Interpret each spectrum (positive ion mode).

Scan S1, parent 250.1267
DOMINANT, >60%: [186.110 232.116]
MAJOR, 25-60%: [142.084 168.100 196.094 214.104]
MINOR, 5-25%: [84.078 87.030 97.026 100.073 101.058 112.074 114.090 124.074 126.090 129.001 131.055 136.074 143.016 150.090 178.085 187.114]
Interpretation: Likely formula C10H19NO6 ([M+H]+, ion C10H20NO6+). Retention time: 0.3 min.
Chance of each structure for C10H19NO6 [M+H]+: 0.06 O=C(O)CCCCNCC(=O)C(O)C(O)CO (in silico); 0.05 O=C(O)CCCCNCC1(O)OCC(O)C1O; 0.89 none of these
Fragment ions: 101.058 = C5H9O2+; 112.074 = C6H10NO+; 114.090 = C6H12NO+; 124.074 = C7H10NO+; 126.090 = C7H12NO+; 136.074 = C8H10NO+; 142.084 = C7H12NO2+; 150.090 = C9H12NO+; 168.100 = C9H14NO2+ (loss of CH6O4); 178.085 = C10H12NO2+ (loss of H8O4); 186.110 = C9H16NO3+ (loss of CH2O2 + H2O); 196.094 = C10H14NO3+ (loss of 3 H2O); 214.104 = C10H16NO4+ (loss of 2 H2O); 232.116 = C10H18NO5+ (loss of H2O)

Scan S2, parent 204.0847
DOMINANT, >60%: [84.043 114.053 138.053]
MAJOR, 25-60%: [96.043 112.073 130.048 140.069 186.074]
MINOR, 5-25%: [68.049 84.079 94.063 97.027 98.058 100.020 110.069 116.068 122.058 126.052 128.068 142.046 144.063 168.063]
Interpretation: Likely formula C8H13NO5 ([M+H]+, ion C8H14NO5+). Retention time: 0.3 min.
Chance of each structure for C8H13NO5 [M+H]+: 0.52 1-(2,3-dihydroxypropyl)-5-oxopyrrolidine-2-carboxylic acid, O=C(O)C1CCC(=O)N1CC(O)CO; 0.04 3-hydroxy-2-(4-hydroxy-2-oxopyrrolidin-1-yl)butanoic acid, CC(O)C(C(=O)O)N1CC(O)CC1=O; 0.03 O=C(O)CN1C(=O)CCC1C(O)CO (in silico); 0.41 none of these
Fragment ions: 68.049 = C4H6N+; 84.043 = C4H6NO+; 96.043 = C5H6NO+; 97.027 = C5H5O2+; 114.053 = C5H8NO2+ (loss of C3H6O3); 122.058 = C7H8NO+ (loss of CH6O4); 130.048 = C5H8NO3+ (loss of C3H6O2); 138.053 = C7H8NO2+ (loss of CH6O3); 140.069 = C7H10NO2+ (loss of CH2O2 + H2O); 144.063 = C6H10NO3+ (loss of C2H4O2); 168.063 = C8H10NO3+ (loss of 2 H2O); 186.074 = C8H12NO4+ (loss of H2O)

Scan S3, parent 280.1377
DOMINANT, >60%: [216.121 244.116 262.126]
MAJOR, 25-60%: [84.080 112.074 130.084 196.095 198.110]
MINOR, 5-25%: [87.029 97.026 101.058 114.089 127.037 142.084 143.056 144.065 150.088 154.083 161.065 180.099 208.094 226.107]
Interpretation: Likely formula C11H21NO7 ([M+H]+, ion C11H22NO7+). Retention time: 0.3 min.
Chance of each structure for C11H21NO7 [M+H]+: 0.22 CC(C)C(NCC(=O)C(O)C(O)C(O)CO)C(=O)O; 0.20 N-(1-Deoxy-1-fructosyl)valine, CC(C)C(NCC1(O)OC(CO)C(O)C1O)C(=O)O; 0.19 N-(1-deoxy-fructopyranos-1-yl)-valine betaine, CC(C)C(NCC1(O)OCC(O)C(O)C1O)C(=O)O; 0.08 CC(C)C(NC(C=O)C(O)C(O)C(O)CO)C(=O)O; 0.31 none of these
Fragment ions: 84.080 = C5H10N+; 101.058 = C5H9O2+; 112.074 = C6H10NO+; 114.089 = C6H12NO+; 127.037 = C6H7O3+; 130.084 = C6H12NO2+; 142.084 = C7H12NO2+; 144.065 = C6H10NO3+; 154.083 = C8H12NO2+; 180.099 = C10H14NO2+; 196.095 = C10H14NO3+ (loss of CH8O4); 198.110 = C10H16NO3+ (loss of CH6O4); 208.094 = C11H14NO3+ (loss of H8O4); 216.121 = C10H18NO4+ (loss of CH2O2 + H2O); 244.116 = C11H18NO5+ (loss of 2 H2O); 262.126 = C11H20NO6+ (loss of H2O)

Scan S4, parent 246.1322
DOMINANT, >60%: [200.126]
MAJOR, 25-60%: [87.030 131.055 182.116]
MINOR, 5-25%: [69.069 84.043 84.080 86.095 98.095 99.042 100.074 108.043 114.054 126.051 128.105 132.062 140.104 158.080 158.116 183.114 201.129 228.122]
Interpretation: Composition C11H20NO5+; not identified further. Retention time: 0.4 min.
Chance of each structure for C11H19NO5 [M+H]+: 0.12 CC(C)CC(C(=O)O)N1CC(O)CC1C(=O)O; 0.88 none of these
Fragment ions: 69.069 = C5H9+; 84.043 = C4H6NO+; 84.080 = C5H10N+; 86.095 = C5H12N+; 98.095 = C6H12N+; 99.042 = C5H7O2+; 100.074 = C5H10NO+; 108.043 = C6H6NO+; 114.054 = C5H8NO2+; 128.105 = C7H14NO+; 158.080 = C7H12NO3+ (loss of C4H8O2); 158.116 = C8H16NO2+ (loss of C3H4O3); 182.116 = C10H16NO2+ (loss of CH2O2 + H2O); 200.126 = C10H18NO3+ (loss of CH2O2); 228.122 = C11H18NO4+ (loss of H2O)

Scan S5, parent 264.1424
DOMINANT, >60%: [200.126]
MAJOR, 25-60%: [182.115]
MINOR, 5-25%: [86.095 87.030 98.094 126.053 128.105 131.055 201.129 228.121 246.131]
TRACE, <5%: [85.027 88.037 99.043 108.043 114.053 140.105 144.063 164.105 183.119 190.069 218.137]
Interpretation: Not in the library, but it fragments like a known compound (CC(C)(C)C(N)C(=O)OCC(=O)C(O)C(O)C(O)CO) offset by -30.0106 = -CH2O. Likely C11H21NO6, observed as [M+H]+. The scaffold is a hypothesis. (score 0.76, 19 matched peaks). Retention time: 0.4 min.
Fragment ions: 85.027 = C4H5O2+; 86.095 = C5H12N+; 98.094 = C6H12N+; 126.053 = C6H8NO2+; 128.105 = C7H14NO+; 140.105 = C8H14NO+; 164.105 = C10H14NO+; 182.115 = C10H16NO2+ (loss of CH6O4); 200.126 = C10H18NO3+ (loss of CH2O2 + H2O); 218.137 = C10H20NO4+ (loss of CH2O2); 228.121 = C11H18NO4+ (loss of 2 H2O); 246.131 = C11H20NO5+ (loss of H2O)

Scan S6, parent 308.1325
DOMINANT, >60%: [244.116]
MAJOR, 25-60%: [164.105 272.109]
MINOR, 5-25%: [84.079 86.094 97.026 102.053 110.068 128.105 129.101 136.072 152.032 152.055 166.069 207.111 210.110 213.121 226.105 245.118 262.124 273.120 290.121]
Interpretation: Likely formula C12H21NO8 ([M+H]+, ion C12H22NO8+). Retention time: 0.4 min.
Chance of each structure for C12H21NO8 [M+H]+: 0.17 CC(C)CC(NC(=O)C1OC(O)C(O)C(O)C1O)C(=O)O (in silico); 0.04 CC(C)CC(NC(=O)C(O)C(O)C(O)C(O)C=O)C(=O)O (in silico); 0.79 none of these
Fragment ions: 84.079 = C5H10N+; 102.053 = C4H8NO2+; 128.105 = C7H14NO+; 152.032 = C7H6NO3+; 164.105 = C10H14NO+; 166.069 = C5H12NO5+; 210.110 = C11H16NO3+ (loss of CH6O5); 226.105 = C11H16NO4+ (loss of CH6O4); 244.116 = C11H18NO5+ (loss of CH2O2 + H2O); 262.124 = C11H20NO6+ (loss of CH2O2); 272.109 = C12H18NO6+ (loss of 2 H2O); 290.121 = C12H20NO7+ (loss of H2O)

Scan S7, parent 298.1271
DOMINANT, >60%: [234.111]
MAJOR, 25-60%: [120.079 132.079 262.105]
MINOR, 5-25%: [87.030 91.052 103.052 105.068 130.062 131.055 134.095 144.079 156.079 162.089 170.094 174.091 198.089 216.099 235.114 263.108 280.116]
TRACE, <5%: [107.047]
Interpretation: Likely formula C14H19NO6 ([M+H]+, ion C14H20NO6+). Class: Carboxylic acids and derivatives. Retention time: 0.5 min.
Chance of each structure for C14H19NO6 [M+H]+: 0.28 O=C(O)C(Cc1ccccc1)NCC1(O)OCC(O)C1O; 0.05 O=CC(NC(Cc1ccccc1)C(=O)O)C(O)C(O)CO (in silico); 0.03 O=C(O)C(Cc1ccccc1)N=CC(O)C(O)C(O)CO (in silico); 0.64 none of these
Fragment ions: 91.052 = C7H7+; 105.068 = C8H9+; 120.079 = C8H10N+; 132.079 = C9H10N+; 134.095 = C9H12N+; 144.079 = C10H10N+; 156.079 = C11H10N+; 162.089 = C10H12NO+; 170.094 = C12H12N+; 198.089 = C13H12NO+; 216.099 = C13H14NO2+ (loss of CH6O4); 234.111 = C13H16NO3+ (loss of CH2O2 + H2O); 262.105 = C14H16NO4+ (loss of 2 H2O); 280.116 = C14H18NO5+ (loss of H2O)

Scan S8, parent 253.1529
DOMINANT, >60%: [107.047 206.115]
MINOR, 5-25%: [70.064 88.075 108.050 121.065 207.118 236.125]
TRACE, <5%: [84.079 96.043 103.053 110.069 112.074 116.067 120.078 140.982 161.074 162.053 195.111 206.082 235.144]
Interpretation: Ion formula probably C13H21N2O3+. Retention time: 0.6 min.
Fragment ions: 70.064 = C4H8N+; 84.079 = C5H10N+; 88.075 = C4H10NO+; 107.047 = C7H7O+; 206.115 = C12H16NO2+ (loss of CH5NO); 236.125 = C13H18NO3+ (loss of NH3)

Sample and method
Sample origin: Homo sapiens
MS platform: maXis
Preparation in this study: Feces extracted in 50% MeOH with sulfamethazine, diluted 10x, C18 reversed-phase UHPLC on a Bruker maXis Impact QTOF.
This injection: method: C18 RP-UHPLC, Bruker maXis Impact; material: feces; treatment: no buffer; clinical group: HIV infection with opioid and methamphetamine addiction; extract: 50% methanol
Title: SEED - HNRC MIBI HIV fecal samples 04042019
